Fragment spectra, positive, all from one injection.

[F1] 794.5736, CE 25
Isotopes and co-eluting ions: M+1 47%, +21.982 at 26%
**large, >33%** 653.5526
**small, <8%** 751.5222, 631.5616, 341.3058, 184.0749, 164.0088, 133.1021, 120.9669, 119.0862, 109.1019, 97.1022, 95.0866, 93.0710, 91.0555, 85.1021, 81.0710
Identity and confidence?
phosphatidylethanolamine; PE 40:5; C45H80NO8P; [M+H]+. tR 11.1 min.
Peak formulas, by exact mass: 95.0866 C7H11+

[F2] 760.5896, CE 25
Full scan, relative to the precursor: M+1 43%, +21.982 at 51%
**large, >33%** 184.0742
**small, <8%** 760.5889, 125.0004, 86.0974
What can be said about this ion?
Likely formula C42H82NO8P ([M+H]+, ion C42H83NO8P+). Class: Glycerophospholipids. (p = 0.94). tR 11.1 min.
Peak formulas, by exact mass: 86.0974 C5H12N+; 184.0742 C5H15NO4P+; 760.5889 C42H83NO8P+ (precursor)

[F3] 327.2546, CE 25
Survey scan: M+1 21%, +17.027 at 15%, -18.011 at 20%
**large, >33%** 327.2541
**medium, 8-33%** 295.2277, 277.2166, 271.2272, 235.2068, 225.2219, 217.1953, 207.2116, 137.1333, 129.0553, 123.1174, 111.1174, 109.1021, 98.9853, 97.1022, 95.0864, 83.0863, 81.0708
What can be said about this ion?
The ion is C19H35O4+. (p = 0.97). tR 11.1 min.
Peak formulas, by exact mass: 81.0708 C6H9+; 83.0863 C6H11+; 95.0864 C7H11+; 97.1022 C7H13+; 109.1021 C8H13+; 111.1174 C8H15+; 123.1174 C9H15+; 129.0553 C6H9O3+; 137.1333 C10H17+; 207.2116 C15H27+; 235.2068 C16H27O+ (loss of C3H8O3); 327.2541 C19H35O4+ (precursor)

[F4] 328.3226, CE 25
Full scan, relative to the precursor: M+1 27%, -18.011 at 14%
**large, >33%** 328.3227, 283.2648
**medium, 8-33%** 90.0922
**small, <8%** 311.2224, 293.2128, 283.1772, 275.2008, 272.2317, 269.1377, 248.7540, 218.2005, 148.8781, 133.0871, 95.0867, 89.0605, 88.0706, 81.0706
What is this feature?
The ion is C20H42NO2+. (p = 0.99). tR 11.1 min.
Peak formulas, by exact mass: 81.0706 C6H9+; 90.0922 C4H12NO+; 95.0867 C7H11+; 283.2648 C18H35O2+ (loss of C2H7N); 328.3227 C20H42NO2+ (precursor)
Possible structures for C20H41NO2 [M+H]+ (probability): 2-(dimethylamino)ethyl hexadecanoate, CCCCCCCCCCCCCCCC(=O)OCCN(C)C, p=0.25; 1-(dimethylamino)ethyl hexadecanoate, CCCCCCCCCCCCCCCC(=O)OC(C)N(C)C, p=0.07; N-ethyl-N-(2-hydroxyethyl)hexadecanamide, CCCCCCCCCCCCCCCC(=O)N(CC)CCO, p=0.06; none of these, p=0.62

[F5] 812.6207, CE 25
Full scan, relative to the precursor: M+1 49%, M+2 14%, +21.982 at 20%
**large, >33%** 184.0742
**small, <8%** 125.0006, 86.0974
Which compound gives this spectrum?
[M+H]+ of PC 38:3, C46H86NO8P. (p = 0.96). tR 11.1 min.
Peak formulas, by exact mass: 86.0974 C5H12N+; 184.0742 C5H15NO4P+

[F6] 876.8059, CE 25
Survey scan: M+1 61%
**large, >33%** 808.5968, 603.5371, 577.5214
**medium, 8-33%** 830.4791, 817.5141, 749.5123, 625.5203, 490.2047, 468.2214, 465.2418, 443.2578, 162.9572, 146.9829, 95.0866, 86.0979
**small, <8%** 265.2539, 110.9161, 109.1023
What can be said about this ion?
The ion is C55H106NO6+. (p = 0.99). tR 11.1 min.
Peak formulas, by exact mass: 95.0866 C7H11+; 109.1023 C8H13+; 265.2539 C18H33O+; 577.5214 C37H69O4+; 603.5371 C39H71O4+

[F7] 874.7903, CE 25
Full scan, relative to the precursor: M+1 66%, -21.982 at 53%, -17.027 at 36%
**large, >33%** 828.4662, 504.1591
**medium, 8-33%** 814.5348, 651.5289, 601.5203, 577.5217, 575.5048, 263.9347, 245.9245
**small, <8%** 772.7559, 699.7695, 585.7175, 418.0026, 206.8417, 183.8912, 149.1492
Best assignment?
Lipid: TG 52:3 (C55H100O6, [M+NH4]+). Only the total of carbons and double bonds is known. tR 11.1 min.
Peak formulas, by exact mass: 577.5217 C37H69O4+

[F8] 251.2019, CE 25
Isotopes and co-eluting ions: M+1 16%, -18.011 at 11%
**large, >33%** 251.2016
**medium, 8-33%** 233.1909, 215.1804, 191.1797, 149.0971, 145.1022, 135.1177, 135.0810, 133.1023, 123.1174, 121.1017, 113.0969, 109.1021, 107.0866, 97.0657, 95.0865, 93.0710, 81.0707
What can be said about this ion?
The ion is C16H27O2+. (p = 1.00). tR 11.1 min.
Peak formulas, by exact mass: 81.0707 C6H9+; 93.0710 C7H9+; 95.0865 C7H11+; 97.0657 C6H9O+; 107.0866 C8H11+; 109.1021 C8H13+; 113.0969 C7H13O+; 121.1017 C9H13+; 123.1174 C9H15+; 133.1023 C10H13+; 135.0810 C9H11O+; 135.1177 C10H15+; 149.0971 C10H13O+; 215.1804 C16H23+ (loss of 2 H2O); 233.1909 C16H25O+ (loss of H2O); 251.2016 C16H27O2+ (precursor)

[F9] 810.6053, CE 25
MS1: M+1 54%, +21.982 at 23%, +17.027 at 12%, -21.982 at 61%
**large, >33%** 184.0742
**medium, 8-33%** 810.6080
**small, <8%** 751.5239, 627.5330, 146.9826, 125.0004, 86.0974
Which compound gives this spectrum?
Likely formula C46H84NO8P ([M+H]+, ion C46H85NO8P+). (p = 0.91). tR 11.1 min.
Peak formulas, by exact mass: 86.0974 C5H12N+; 184.0742 C5H15NO4P+; 810.6080 C46H85NO8P+ (precursor)

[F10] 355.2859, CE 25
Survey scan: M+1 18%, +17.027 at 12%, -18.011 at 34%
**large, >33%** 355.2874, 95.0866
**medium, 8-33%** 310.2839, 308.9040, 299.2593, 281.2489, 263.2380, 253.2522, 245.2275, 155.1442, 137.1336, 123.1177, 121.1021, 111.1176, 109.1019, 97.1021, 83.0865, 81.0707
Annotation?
The ion is C21H39O4+. (p = 1.00). tR 11.1 min.
Peak formulas, by exact mass: 81.0707 C6H9+; 83.0865 C6H11+; 95.0866 C7H11+; 97.1021 C7H13+; 109.1019 C8H13+; 111.1176 C8H15+; 121.1021 C9H13+; 123.1177 C9H15+; 137.1336 C10H17+; 155.1442 C10H19O+; 245.2275 C18H29+; 263.2380 C18H31O+ (loss of C3H8O3); 281.2489 C18H33O2+ (loss of C3H6O2); 299.2593 C18H35O3+ (loss of C3H4O); 355.2874 C21H39O4+ (precursor)

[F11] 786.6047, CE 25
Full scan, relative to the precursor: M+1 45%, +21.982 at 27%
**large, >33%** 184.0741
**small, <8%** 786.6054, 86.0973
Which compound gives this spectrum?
The ion is C44H85NO8P+. (p = 1.00). tR 11.2 min.
Peak formulas, by exact mass: 86.0973 C5H12N+; 184.0741 C5H15NO4P+; 786.6054 C44H85NO8P+ (precursor)

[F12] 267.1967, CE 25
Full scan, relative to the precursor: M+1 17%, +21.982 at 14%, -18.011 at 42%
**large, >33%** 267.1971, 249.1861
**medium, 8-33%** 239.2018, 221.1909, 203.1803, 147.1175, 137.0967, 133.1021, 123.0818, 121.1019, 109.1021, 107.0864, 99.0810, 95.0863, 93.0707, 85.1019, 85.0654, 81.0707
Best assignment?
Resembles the [M+H]+ spectrum of FA 18:2;O (m/z 297.2424); the precursor differs by -C2H6. So [M+H]+ of C16H26O3. The scaffold is a hypothesis. tR 11.2 min.
Peak formulas, by exact mass: 81.0707 C6H9+; 93.0707 C7H9+; 95.0863 C7H11+; 99.0810 C6H11O+; 107.0864 C8H11+; 109.1021 C8H13+; 121.1019 C9H13+; 123.0818 C8H11O+; 133.1021 C10H13+; 137.0967 C9H13O+; 147.1175 C11H15+; 203.1803 C15H23+ (loss of CH2O2 + H2O); 221.1909 C15H25O+ (loss of CH2O2); 249.1861 C16H25O2+ (loss of H2O); 267.1971 C16H27O3+ (precursor)

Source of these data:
Source: Mus musculus
Instrument: Thermo Q Exactive Plus Orbitrap
Material: liver
Method: positive mode, reversed phase C18
Time: 16 weeks
Treatment: high-fat diet
Genotype: wild type
Sample: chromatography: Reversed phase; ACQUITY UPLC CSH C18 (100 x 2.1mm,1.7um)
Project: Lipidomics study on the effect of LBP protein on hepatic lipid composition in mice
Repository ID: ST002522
